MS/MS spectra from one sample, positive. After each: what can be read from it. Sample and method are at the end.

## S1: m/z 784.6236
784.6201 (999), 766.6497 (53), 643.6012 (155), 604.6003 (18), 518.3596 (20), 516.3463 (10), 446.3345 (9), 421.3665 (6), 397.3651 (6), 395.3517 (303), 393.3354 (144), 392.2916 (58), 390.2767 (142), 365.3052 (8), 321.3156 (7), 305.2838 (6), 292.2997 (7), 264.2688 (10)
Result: Ion C45H87NO7P+, likely [M+H]+ of C45H86NO7P; structure open. (p = 0.99). Elutes at 499 s.
Peaks: 390.2767 C20H41NO4P+; 392.2916 C20H43NO4P+; 393.3354 C25H45O3+; 395.3517 C25H47O3+; 518.3596 C27H53NO6P+; 604.6003 C40H78NO2+; 643.6012 C43H79O3+; 784.6201 C45H87NO7P+ precursor

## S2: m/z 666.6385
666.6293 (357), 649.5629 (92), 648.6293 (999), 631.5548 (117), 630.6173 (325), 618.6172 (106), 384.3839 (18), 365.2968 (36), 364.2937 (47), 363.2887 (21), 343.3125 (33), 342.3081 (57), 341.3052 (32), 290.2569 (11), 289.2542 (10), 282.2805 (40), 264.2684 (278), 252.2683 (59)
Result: [M+H]+ of Cer 42:1;O3, C42H83NO4. (p = 0.98). Elutes at 494 s.
Peaks: 252.2683 C17H34N+; 264.2684 C18H34N+; 618.6172 C41H80NO2+; 630.6173 C42H80NO2+; 648.6293 C42H82NO3+

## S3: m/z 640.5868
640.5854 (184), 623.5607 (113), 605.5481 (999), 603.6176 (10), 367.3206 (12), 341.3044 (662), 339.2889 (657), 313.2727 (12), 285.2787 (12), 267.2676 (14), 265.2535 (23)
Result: Head-group and chain ions give diacylglycerol: DG 18:0_18:1, C39H74O5, [M+NH4]+. Chain lengths come from the fragments; sn-positions and double-bond positions are open. Elutes at 506 s.
Peaks: 339.2889 C21H39O3+; 341.3044 C21H41O3+; 605.5481 C39H73O4+; 623.5607 C39H75O5+; 640.5854 C39H78NO5+ precursor

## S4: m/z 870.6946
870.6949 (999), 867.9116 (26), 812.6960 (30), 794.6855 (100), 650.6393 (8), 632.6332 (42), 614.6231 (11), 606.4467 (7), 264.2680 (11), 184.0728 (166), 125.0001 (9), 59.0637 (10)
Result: Lipid: PC 42:2 (C50H96NO8P, [M+H]+). Elutes at 501 s.
Peaks: 125.0001 C2H6O4P+; 184.0728 C5H15NO4P+; 264.2680 C18H34N+; 606.4467 C32H65NO7P+; 614.6231 C42H80NO+; 632.6332 C42H82NO2+; 870.6949 C50H97NO8P+ precursor

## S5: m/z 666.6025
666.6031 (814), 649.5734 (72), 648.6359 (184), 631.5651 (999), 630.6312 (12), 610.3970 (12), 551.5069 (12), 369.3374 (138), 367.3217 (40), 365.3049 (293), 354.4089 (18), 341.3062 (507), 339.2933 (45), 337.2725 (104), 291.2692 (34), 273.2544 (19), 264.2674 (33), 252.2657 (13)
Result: Fragments are those of a diacylglycerol. Mass fits DG 38:2, C41H76O5, as [M+NH4]+. Sum composition; the individual chains are not resolved. Elutes at 515 s.
Peaks: 337.2725 C21H37O3+; 341.3062 C21H41O3+; 365.3049 C23H41O3+; 369.3374 C23H45O3+; 631.5651 C41H75O4+; 649.5734 C41H77O5+; 666.6031 C41H80NO5+ precursor

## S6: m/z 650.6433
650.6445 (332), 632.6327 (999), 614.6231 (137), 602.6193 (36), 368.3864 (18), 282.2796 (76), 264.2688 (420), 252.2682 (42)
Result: Cer 18:1;O2/24:0, C42H83NO3, [M+H]+; ceramide by its class-specific fragments. Double-bond positions are not determined. Elutes at 501 s.
Peaks: 252.2682 C17H34N+; 264.2688 C18H34N+; 282.2796 C18H36NO+; 614.6231 C42H80NO+; 632.6327 C42H82NO2+; 650.6445 C42H84NO3+ precursor

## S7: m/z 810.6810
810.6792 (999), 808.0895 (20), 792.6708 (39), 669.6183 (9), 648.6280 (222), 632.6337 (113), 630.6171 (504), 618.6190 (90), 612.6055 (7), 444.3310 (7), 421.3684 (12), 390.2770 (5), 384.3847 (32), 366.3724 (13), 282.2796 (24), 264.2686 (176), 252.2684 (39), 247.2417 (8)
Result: Level 3: HexCer 18:1;O2/24:1 | C48H91NO8 | [M+H]+. Elutes at 494 s.
Peaks: 252.2684 C17H34N+; 264.2686 C18H34N+; 282.2796 C18H36NO+; 384.3847 C24H50NO2+; 618.6190 C41H80NO2+; 630.6171 C42H80NO2+; 632.6337 C42H82NO2+; 648.6280 C42H82NO3+; 792.6708 C48H90NO7+; 810.6792 C48H92NO8+ precursor

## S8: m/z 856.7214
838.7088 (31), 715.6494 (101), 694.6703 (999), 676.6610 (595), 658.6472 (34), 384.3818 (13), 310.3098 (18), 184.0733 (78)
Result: [M+H-H2O]+ of HexCer 44:0;O4, C50H99NO10. (p = 0.98). Elutes at 510 s.
Peaks: 676.6610 C44H86NO3+; 694.6703 C44H88NO4+; 715.6494 C43H87O7+

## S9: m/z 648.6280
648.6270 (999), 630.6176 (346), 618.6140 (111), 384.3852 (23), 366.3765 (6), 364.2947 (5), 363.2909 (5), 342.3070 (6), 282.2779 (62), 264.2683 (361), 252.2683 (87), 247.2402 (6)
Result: Fragments are those of a ceramide. Mass fits Cer 18:1;O2/24:1, C42H81NO3, as [M+H]+. Possibly an in-source product of S7. Elutes at 494 s.
Peaks: 252.2683 C17H34N+; 264.2683 C18H34N+; 282.2779 C18H36NO+; 384.3852 C24H50NO2+; 630.6176 C42H80NO2+; 648.6270 C42H82NO3+ precursor

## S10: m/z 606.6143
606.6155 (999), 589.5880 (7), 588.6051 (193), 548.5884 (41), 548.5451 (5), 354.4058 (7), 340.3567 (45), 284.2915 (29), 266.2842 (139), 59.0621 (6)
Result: Ion formula C40H80NO2+; adduct and structure open. (p = 1.00). Elutes at 517 s.
Peaks: 266.2842 C18H36N+; 340.3567 C22H46NO+; 588.6051 C40H78NO+; 606.6155 C40H80NO2+ precursor
Structure candidates for C40H79NO2 [M+H]+, most likely first: N-[(E,2S,3R)-3-hydroxyoctadec-4-en-2-yl]docosanamide, CCCCCCCCCCCCCC=CC(O)C(C)NC(=O)CCCCCCCCCCCCCCCCCCCCC, p=43%; CCCCCCCCCCCCCC=CC(O)CCNC(=O)CCCCCCCCCCCCCCCCCCCCC (in silico), p=3%; CCCCCCCCCCCCCC=CCC(CO)NC(=O)CCCCCCCCCCCCCCCCCCCCC (in silico), p=3%; something else, p=51%

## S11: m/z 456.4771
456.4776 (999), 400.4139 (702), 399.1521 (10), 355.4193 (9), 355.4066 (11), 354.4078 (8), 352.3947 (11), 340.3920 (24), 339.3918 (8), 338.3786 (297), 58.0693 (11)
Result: Ion formula C29H62NO2+; adduct and structure open. (p = 0.97). Elutes at 517 s.
Peaks: 338.3786 C23H48N+; 400.4139 C25H54NO2+; 456.4776 C29H62NO2+ precursor

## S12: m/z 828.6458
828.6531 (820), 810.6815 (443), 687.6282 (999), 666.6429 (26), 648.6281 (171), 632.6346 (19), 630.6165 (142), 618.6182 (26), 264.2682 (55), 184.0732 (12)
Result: Level 3: PE 42:2 | C47H90NO8P | [M+H]+. Elutes at 508 s.
Peaks: 264.2682 C18H34N+; 630.6165 C42H80NO2+; 648.6281 C42H82NO3+; 687.6282 C45H83O4+; 828.6531 C47H91NO8P+ precursor

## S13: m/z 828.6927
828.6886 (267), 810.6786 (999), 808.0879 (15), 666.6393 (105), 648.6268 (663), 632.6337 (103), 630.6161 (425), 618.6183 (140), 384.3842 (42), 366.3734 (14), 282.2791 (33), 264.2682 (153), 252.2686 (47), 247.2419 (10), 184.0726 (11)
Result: Ion C48H94NO9+, likely [M+H]+ of C48H93NO9; structure open. (p = 1.00). Elutes at 495 s.
Peaks: 252.2686 C17H34N+; 264.2682 C18H34N+; 384.3842 C24H50NO2+; 618.6183 C41H80NO2+; 630.6161 C42H80NO2+; 632.6337 C42H82NO2+; 648.6268 C42H82NO3+; 666.6393 C42H84NO4+; 810.6786 C48H92NO8+; 828.6886 C48H94NO9+ precursor

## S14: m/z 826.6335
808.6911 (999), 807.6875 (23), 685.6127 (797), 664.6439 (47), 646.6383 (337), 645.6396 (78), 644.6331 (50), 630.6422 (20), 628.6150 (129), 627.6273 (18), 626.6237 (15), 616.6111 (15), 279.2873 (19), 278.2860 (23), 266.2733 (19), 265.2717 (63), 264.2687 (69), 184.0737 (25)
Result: [M+H]+ of PE 42:3, C47H88NO8P (rule-based lipid annotation). Only the total of carbons and double bonds is known. Elutes at 485 s.
Peaks: 264.2687 C18H34N+; 644.6331 C43H82NO2+; 664.6439 C46H82NO+; 685.6127 C45H81O4+

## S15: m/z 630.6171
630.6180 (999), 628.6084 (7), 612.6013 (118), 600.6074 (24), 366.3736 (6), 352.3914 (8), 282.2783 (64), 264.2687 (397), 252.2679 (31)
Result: Ion formula C42H80NO2+; adduct and structure open. Likely class: Sphingolipids. (p = 1.00). Elutes at 510 s.
Peaks: 252.2679 C17H34N+; 264.2687 C18H34N+; 282.2783 C18H36NO+; 600.6074 C41H78NO+; 630.6180 C42H80NO2+ precursor

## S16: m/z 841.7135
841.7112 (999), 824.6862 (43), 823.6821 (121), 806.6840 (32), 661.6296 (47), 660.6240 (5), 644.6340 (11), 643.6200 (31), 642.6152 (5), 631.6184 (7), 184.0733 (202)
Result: Lipid: SM 44:2;O2 (C49H97N2O6P, [M+H]+). Only the total of carbons and double bonds is known. Elutes at 485 s.
Peaks: 184.0733 C5H15NO4P+; 644.6340 C43H82NO2+; 806.6840 C49H93NO5P+; 823.6821 C49H94NO6P+•; 841.7112 C49H98N2O6P+ precursor

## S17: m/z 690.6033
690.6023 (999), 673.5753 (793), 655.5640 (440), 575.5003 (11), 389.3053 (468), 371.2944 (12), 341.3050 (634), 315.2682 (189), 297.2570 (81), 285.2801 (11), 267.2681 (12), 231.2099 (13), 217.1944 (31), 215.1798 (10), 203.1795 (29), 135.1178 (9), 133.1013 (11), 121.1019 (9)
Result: Head-group and chain ions give diacylglycerol: DG 18:0_22:4, C43H76O5, [M+NH4]+. Elutes at 505 s.
Peaks: 297.2570 C22H33+; 315.2682 C22H35O+; 341.3050 C21H41O3+; 389.3053 C25H41O3+; 655.5640 C43H75O4+; 673.5753 C43H77O5+; 690.6023 C43H80NO5+ precursor

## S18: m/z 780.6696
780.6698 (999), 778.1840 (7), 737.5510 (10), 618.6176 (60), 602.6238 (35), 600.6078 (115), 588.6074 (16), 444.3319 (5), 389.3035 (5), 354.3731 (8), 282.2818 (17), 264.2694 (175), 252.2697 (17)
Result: Ion formula C47H90NO7+; adduct and structure open. (p = 0.98). Elutes at 487 s.
Peaks: 252.2697 C17H34N+; 264.2694 C18H34N+; 354.3731 C23H48NO+; 588.6074 C40H78NO+; 600.6078 C41H78NO+; 602.6238 C41H80NO+; 618.6176 C41H80NO2+; 780.6698 C47H90NO7+ precursor

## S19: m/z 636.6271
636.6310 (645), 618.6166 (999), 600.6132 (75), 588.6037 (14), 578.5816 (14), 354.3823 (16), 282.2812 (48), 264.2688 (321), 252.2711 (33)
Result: Fragments are those of a ceramide. Mass fits Cer 18:1;O2/23:0, C41H81NO3, as [M+H]+. Double-bond positions are not determined. Elutes at 489 s.
Peaks: 264.2688 C18H34N+; 282.2812 C18H36NO+; 618.6166 C41H80NO2+; 636.6310 C41H82NO3+ precursor

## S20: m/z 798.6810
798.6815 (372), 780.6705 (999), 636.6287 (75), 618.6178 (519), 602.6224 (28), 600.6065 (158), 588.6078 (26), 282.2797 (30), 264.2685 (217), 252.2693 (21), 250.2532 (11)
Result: Ion C47H92NO8+, likely [M+H]+ of C47H91NO8; structure open. (p = 1.00). Elutes at 490 s.
Peaks: 264.2685 C18H34N+; 600.6065 C41H78NO+; 618.6178 C41H80NO2+; 636.6287 C41H82NO3+; 780.6705 C47H90NO7+; 798.6815 C47H92NO8+ precursor

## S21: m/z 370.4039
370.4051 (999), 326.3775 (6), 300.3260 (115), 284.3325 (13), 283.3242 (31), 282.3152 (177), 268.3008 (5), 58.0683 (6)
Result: Ion formula C24H52NO+; adduct and structure open. Likely class: Organonitrogen compounds. (p = 0.99). Elutes at 499 s.
Peaks: 282.3152 C19H40N+; 284.3325 C19H42N+; 300.3260 C19H42NO+; 370.4051 C24H52NO+ precursor

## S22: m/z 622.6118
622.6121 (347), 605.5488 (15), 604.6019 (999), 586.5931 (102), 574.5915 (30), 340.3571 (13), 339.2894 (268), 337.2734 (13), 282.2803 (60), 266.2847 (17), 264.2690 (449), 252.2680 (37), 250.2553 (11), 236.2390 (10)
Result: Cer 18:1;O2/22:0, C40H79NO3, [M+H]+; ceramide by its class-specific fragments. Elutes at 509 s.
Peaks: 264.2690 C18H34N+; 282.2803 C18H36NO+; 339.2894 C21H39O3+; 586.5931 C40H76NO+; 604.6019 C40H78NO2+; 622.6121 C40H80NO3+ precursor

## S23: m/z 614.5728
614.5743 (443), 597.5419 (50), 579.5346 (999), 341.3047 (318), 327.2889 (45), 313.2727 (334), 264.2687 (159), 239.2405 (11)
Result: Head-group and chain ions give diacylglycerol: DG 16:0_18:0, C37H72O5, [M+NH4]+. Branching and the place of the chain on the backbone are not determined. Elutes at 504 s.
Peaks: 264.2687 C18H34N+; 313.2727 C19H37O3+; 327.2889 C20H39O3+; 341.3047 C21H41O3+; 579.5346 C37H71O4+; 614.5743 C37H76NO5+ precursor

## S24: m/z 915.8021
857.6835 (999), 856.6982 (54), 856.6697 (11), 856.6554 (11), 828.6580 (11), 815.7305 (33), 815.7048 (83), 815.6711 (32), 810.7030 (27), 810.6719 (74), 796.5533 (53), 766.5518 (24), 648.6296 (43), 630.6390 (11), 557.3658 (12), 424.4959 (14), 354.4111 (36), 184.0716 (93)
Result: No annotation. Elutes at 495 s.

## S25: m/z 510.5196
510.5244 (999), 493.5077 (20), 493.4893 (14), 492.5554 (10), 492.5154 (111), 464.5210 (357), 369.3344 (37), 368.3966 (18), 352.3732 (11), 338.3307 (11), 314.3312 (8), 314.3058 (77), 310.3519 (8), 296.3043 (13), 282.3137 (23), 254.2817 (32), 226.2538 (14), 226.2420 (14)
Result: Unassigned. Elutes at 515 s.

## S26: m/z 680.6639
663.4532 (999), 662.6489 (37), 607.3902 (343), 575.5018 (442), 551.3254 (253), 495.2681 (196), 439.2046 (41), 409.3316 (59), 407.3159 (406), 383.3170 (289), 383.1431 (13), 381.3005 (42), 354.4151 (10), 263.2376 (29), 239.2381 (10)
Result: No confident match or formula. Elutes at 510 s.

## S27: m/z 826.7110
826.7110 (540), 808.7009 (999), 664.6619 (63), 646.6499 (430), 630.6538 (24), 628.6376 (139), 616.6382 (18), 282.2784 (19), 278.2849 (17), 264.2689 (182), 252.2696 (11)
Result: Ion C49H96NO8+, likely [M+H]+ of C49H95NO8; structure open. (p = 0.99). Elutes at 518 s.
Peaks: 264.2689 C18H34N+; 628.6376 C43H82NO+; 646.6499 C43H84NO2+; 664.6619 C43H86NO3+; 808.7009 C49H94NO7+; 826.7110 C49H96NO8+ precursor

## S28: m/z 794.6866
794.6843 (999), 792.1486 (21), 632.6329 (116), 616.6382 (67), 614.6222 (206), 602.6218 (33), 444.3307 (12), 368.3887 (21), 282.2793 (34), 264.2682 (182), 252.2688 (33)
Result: Ion C48H92NO7+, likely [M+H-H2O]+ of C48H93NO8; structure open. Likely class: Sphingolipids. (p = 0.99). Elutes at 499 s.
Peaks: 252.2688 C17H34N+; 264.2682 C18H34N+; 282.2793 C18H36NO+; 368.3887 C24H50NO+; 444.3307 C24H46NO6+; 602.6218 C41H80NO+; 614.6222 C42H80NO+; 616.6382 C42H82NO+; 632.6329 C42H82NO2+; 794.6843 C48H92NO7+ precursor

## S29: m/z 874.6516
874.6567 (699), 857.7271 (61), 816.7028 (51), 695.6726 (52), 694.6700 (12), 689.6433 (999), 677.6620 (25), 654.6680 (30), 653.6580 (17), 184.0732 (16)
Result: Fragments are those of a phosphatidylserine. Mass fits PS 42:1, C48H92NO10P, as [M+H]+. Elutes at 508 s.
Peaks: 689.6433 C45H85O4+; 874.6567 C48H93NO10P+ precursor

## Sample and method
Sample origin: Mus musculus
Study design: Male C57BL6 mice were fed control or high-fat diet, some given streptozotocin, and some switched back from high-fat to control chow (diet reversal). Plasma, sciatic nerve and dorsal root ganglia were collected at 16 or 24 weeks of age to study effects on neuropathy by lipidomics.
Strain: C57BL/6
Treatment: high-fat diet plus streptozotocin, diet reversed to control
Time: 24 weeks of age
Material: dorsal root ganglia
Title: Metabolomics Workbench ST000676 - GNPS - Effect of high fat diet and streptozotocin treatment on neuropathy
